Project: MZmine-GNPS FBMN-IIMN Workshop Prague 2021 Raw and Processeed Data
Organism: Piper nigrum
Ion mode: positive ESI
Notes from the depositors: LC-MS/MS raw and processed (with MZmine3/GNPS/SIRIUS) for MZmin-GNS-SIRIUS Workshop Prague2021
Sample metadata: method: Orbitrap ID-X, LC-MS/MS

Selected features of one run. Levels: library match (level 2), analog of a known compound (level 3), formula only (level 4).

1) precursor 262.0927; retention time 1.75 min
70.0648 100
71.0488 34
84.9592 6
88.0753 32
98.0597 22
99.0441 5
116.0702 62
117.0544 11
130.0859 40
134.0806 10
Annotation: C10H16NO7+; most likely C10H15NO7 as [M+H]+. No structure assigned. Class: Carboxylic acids and derivatives. Confidence 0.98.
Annotated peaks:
- 70.0648 = C4H8N+
- 71.0488 = C4H7O+
- 88.0753 = C4H10NO+
- 98.0597 = C5H8NO+
- 99.0441 = C5H7O2+
- 116.0702 = C5H10NO2+
- 117.0544 = C5H9O3+
- 130.0859 = C6H12NO2+
- 134.0806 = C5H12NO3+

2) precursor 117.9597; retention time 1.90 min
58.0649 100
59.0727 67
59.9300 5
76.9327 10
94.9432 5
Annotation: Unassigned.

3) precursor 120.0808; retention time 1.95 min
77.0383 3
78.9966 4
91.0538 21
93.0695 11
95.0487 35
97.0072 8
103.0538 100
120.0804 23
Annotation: Ion formula C8H10N+; adduct and structure open. Confidence 1.00.
Annotated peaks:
- 91.0538 = C7H7+ (CH3N lost)
- 93.0695 = C7H9+ (HCN lost)
- 103.0538 = C8H7+ (NH3 lost)
- 120.0804 = C8H10N+ precursor

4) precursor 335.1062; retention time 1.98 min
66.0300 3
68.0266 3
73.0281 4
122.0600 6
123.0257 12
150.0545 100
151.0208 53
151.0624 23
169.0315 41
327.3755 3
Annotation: Best ion formula, uncertain: C16H19N2O4S+. Confidence 0.79.
Annotated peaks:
- 122.0600 = C7H8NO+
- 123.0257 = C7H7S+
- 150.0545 = C8H8NO2+
- 151.0208 = C8H7OS+
- 151.0624 = C8H9NO2+•
- 169.0315 = C8H9O2S+

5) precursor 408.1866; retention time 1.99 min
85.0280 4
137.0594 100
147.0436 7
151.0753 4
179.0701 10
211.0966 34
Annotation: C17H30NO10+; most likely C17H26O10 as [M+NH4]+. No structure assigned. Confidence 1.00.
Annotated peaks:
- 137.0594 = C8H9O2+
- 147.0436 = C9H7O2+
- 151.0753 = C9H11O2+
- 179.0701 = C10H11O3+
- 211.0966 = C11H15O4+

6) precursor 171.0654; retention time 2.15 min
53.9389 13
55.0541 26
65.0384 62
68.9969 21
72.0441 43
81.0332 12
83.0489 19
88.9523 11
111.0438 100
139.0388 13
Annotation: C8H11O4+; most likely C8H10O4 as [M+H]+. No structure assigned. Confidence 0.99.
Annotated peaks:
- 55.0541 = C4H7+
- 65.0384 = C5H5+
- 68.9969 = C3HO2+
- 81.0332 = C5H5O+ (C3H6O3 lost)
- 83.0489 = C5H7O+ (C3H4O3 lost)
- 111.0438 = C6H7O2+ (C2H4O2 lost)
- 139.0388 = C7H7O3+ (CH4O lost)

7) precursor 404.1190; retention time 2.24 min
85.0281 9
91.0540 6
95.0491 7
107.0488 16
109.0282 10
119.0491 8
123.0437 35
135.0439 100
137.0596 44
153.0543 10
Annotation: Formula C16H18O11 ([M+NH4]+), rings plus double bonds: 8. No structure assigned.
Annotated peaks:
- 85.0281 = C4H5O2+
- 91.0540 = C7H7+
- 95.0491 = C6H7O+
- 107.0488 = C7H7O+
- 109.0282 = C6H5O2+
- 119.0491 = C8H7O+
- 123.0437 = C7H7O2+
- 135.0439 = C8H7O2+
- 137.0596 = C8H9O2+
- 153.0543 = C8H9O3+

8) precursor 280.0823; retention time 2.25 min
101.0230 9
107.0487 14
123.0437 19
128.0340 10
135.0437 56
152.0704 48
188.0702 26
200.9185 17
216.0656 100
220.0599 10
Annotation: Ion formula C13H14NO6+; adduct and structure open. Confidence 0.97.
Annotated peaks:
- 101.0230 = C4H5O3+
- 107.0487 = C7H7O+
- 123.0437 = C7H7O2+
- 128.0340 = C5H6NO3+
- 135.0437 = C8H7O2+
- 152.0704 = C8H10NO2+
- 188.0702 = C11H10NO2+ (C2H4O4 lost)
- 216.0656 = C12H10NO3+ (CH2O2 + H2O lost)
- 220.0599 = C11H10NO4+ (C2H4O2 lost)

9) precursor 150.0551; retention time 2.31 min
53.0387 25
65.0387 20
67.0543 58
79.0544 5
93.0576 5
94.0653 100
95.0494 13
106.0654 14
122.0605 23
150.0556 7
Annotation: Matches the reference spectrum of Pyridoxal. Formula C8H9NO3, ion [M+H-H2O]+, structure Cc1ncc(CO)c(C=O)c1O.
Annotated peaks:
- 53.0387 = C4H5+ (C4H3NO2 lost)
- 65.0387 = C5H5+ (C3H3NO2 lost)
- 67.0543 = C5H7+ (C3HNO2 lost)
- 79.0544 = C6H7+ (C2HNO2 lost)
- 94.0653 = C6H8N+ (C2O2 lost)
- 95.0494 = C6H7O+ (C2HNO lost)
- 106.0654 = C7H8N+ (CO2 lost)
- 122.0605 = C7H8NO+ (CO lost)
- 150.0556 = C8H8NO2+ precursor

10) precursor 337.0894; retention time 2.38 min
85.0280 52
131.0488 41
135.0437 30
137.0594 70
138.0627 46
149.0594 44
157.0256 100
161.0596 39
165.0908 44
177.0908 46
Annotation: Ion formula C14H18NaO8+; adduct and structure open. Another ion of the same compound would help confirm this. Confidence 0.98.
Annotated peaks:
- 85.0280 = C4H5O2+
- 131.0488 = C9H7O+
- 135.0437 = C8H7O2+
- 137.0594 = C8H9O2+
- 149.0594 = C9H9O2+
- 157.0256 = C8H6NaO2+
- 161.0596 = C10H9O2+
- 165.0908 = C10H13O2+
- 177.0908 = C11H13O2+

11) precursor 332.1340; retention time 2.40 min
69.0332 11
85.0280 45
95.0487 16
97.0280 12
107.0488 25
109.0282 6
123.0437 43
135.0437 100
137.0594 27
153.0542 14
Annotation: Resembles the [M+NH4]+ spectrum of 3-[4-[(2S,3R,4S,5S,6R)-3,4,5-trihydroxy-6-(hydroxymethyl)oxan-2-yl]oxyphenyl]prop-2-enoic acid (O=C(O)C=Cc1ccc(OC2OC(CO)C(O)C(O)C2O)cc1, m/z 344.1340); the precursor differs by -C. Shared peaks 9, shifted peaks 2. So [M+NH4]+ of C14H18O8. The formula is firmer than the structure.
Annotated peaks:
- 69.0332 = C4H5O+
- 85.0280 = C4H5O2+
- 95.0487 = C6H7O+
- 97.0280 = C5H5O2+
- 107.0488 = C7H7O+
- 109.0282 = C6H5O2+
- 123.0437 = C7H7O2+
- 135.0437 = C8H7O2+

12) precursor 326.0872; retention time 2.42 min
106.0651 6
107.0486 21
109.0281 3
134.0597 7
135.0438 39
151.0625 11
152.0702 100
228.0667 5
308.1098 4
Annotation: Best ion formula, uncertain: C14H16NO8+. Confidence 0.79.
Annotated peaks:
- 106.0651 = C7H8N+
- 107.0486 = C7H7O+
- 134.0597 = C8H8NO+
- 135.0438 = C8H7O2+
- 151.0625 = C8H9NO2+•
- 152.0702 = C8H10NO2+

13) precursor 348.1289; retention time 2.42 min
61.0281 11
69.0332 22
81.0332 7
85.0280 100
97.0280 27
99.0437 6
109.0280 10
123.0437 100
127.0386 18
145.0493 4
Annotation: C14H22NO9+; most likely C14H18O9 as [M+NH4]+. No structure assigned. Class: Organooxygen compounds. Confidence 0.99.
Annotated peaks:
- 61.0281 = C2H5O2+
- 69.0332 = C4H5O+
- 81.0332 = C5H5O+
- 85.0280 = C4H5O2+
- 97.0280 = C5H5O2+
- 99.0437 = C5H7O2+
- 109.0280 = C6H5O2+
- 123.0437 = C7H7O2+
- 127.0386 = C6H7O3+
- 145.0493 = C6H9O4+
Structure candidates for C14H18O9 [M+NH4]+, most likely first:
- O=C(O)Cc1ccc(O)c(OC2OC(CO)C(O)C(O)C2O)c1, p=17%
- O=C(O)Cc1ccc(O)cc1OC1OC(CO)C(O)C(O)C1O, p=15%
- Phenylacetic acid + 2O, O-Hex, O=C(O)Cc1cc(O)ccc1OC1OC(CO)C(O)C(O)C1O, p=5%
- O=C(O)Cc1ccc(OC2OC(CO)C(O)C(O)C2O)c(O)c1 (in silico), p=5%
- other, p=58%

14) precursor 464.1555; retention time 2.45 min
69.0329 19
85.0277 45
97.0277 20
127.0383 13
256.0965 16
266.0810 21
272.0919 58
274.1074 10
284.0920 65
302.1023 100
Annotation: Ion formula C22H26NO10+; adduct and structure open. Confidence 1.00.
Annotated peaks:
- 69.0329 = C4H5O+
- 85.0277 = C4H5O2+
- 97.0277 = C5H5O2+
- 127.0383 = C6H7O3+
- 256.0965 = C15H14NO3+
- 266.0810 = C16H12NO3+
- 272.0919 = C15H14NO4+
- 274.1074 = C15H16NO4+
- 284.0920 = C16H14NO4+
- 302.1023 = C16H16NO5+

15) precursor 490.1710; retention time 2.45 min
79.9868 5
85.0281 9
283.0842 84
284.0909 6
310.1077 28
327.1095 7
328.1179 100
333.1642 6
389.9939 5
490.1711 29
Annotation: Level 4: C24H28NO10+.
Annotated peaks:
- 85.0281 = C4H5O2+
- 283.0842 = C16H13NO4+•
- 284.0909 = C16H14NO4+
- 310.1077 = C18H16NO4+
- 328.1179 = C18H18NO5+
- 490.1711 = C24H28NO10+ precursor

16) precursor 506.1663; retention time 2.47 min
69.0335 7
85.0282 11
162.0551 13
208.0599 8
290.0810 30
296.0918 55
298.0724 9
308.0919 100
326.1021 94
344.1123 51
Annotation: C24H28NO11+; most likely C24H27NO11 as [M+H]+. No structure assigned. Confidence 0.92.
Annotated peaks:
- 69.0335 = C4H5O+
- 85.0282 = C4H5O2+
- 162.0551 = C9H8NO2+
- 208.0599 = C10H10NO4+
- 296.0918 = C17H14NO4+
- 308.0919 = C18H14NO4+
- 326.1021 = C18H16NO5+
- 344.1123 = C18H18NO6+

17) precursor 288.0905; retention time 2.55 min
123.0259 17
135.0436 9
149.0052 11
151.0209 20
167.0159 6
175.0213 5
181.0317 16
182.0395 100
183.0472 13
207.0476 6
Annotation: Ion formula C12H18NO5S+; adduct and structure open. Confidence 0.91.
Annotated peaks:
- 123.0259 = C7H7S+
- 135.0436 = C8H7O2+
- 149.0052 = C8H5OS+
- 151.0209 = C8H7OS+
- 167.0159 = C8H7O2S+
- 175.0213 = C10H7OS+
- 181.0317 = C9H9O2S+
- 182.0395 = C9H10O2S+•
- 183.0472 = C9H11O2S+
- 207.0476 = C11H11O2S+ (CH7NO3 lost)

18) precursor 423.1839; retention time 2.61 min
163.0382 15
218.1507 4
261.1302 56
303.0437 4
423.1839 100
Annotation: C16H32NaO11+; most likely C16H32O11 as [M+Na]+. No structure assigned. Class: Organooxygen compounds. Another ion of the same compound would help confirm this. Confidence 0.93.
Annotated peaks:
- 163.0382 = C9H7O3+
- 261.1302 = C10H22NaO6+
- 423.1839 = C16H32NaO11+ precursor

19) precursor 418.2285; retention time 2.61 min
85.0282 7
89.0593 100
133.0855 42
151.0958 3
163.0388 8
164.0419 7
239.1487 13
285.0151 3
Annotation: C16H36NO11+; most likely C16H32O11 as [M+NH4]+. No structure assigned. Confidence 0.94.
Annotated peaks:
- 85.0282 = C4H5O2+
- 89.0593 = C4H9O2+
- 133.0855 = C6H13O3+
- 163.0388 = C9H7O3+
- 239.1487 = C10H23O6+
Structure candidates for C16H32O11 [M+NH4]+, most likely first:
- OCCOCCOCCOCCOCCOC1OC(CO)C(O)C(O)C1O (in silico), p=20%
- other, p=80%

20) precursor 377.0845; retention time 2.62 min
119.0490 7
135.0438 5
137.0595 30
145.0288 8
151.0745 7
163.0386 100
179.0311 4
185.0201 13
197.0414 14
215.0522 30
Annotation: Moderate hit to Chlorogenic Acid, O=C(C=Cc1ccc(O)c(O)c1)OC1CC(O)(C(=O)O)CC(O)C1O; C16H18O9 as [M+Na]+. The formula is firmer than the structure. Alternative with the same formula: Cryptochlorogenic acid (O=C(C=Cc1ccc(O)c(O)c1)OC1C(O)CC(O)(C(=O)O)CC1O).
Annotated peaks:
- 135.0438 = C8H7O2+
- 145.0288 = C9H5O2+
- 163.0386 = C9H7O3+
- 179.0311 = C7H8NaO4+
- 185.0201 = C9H6NaO3+
- 197.0414 = C7H10NaO5+
- 215.0522 = C7H12NaO6+
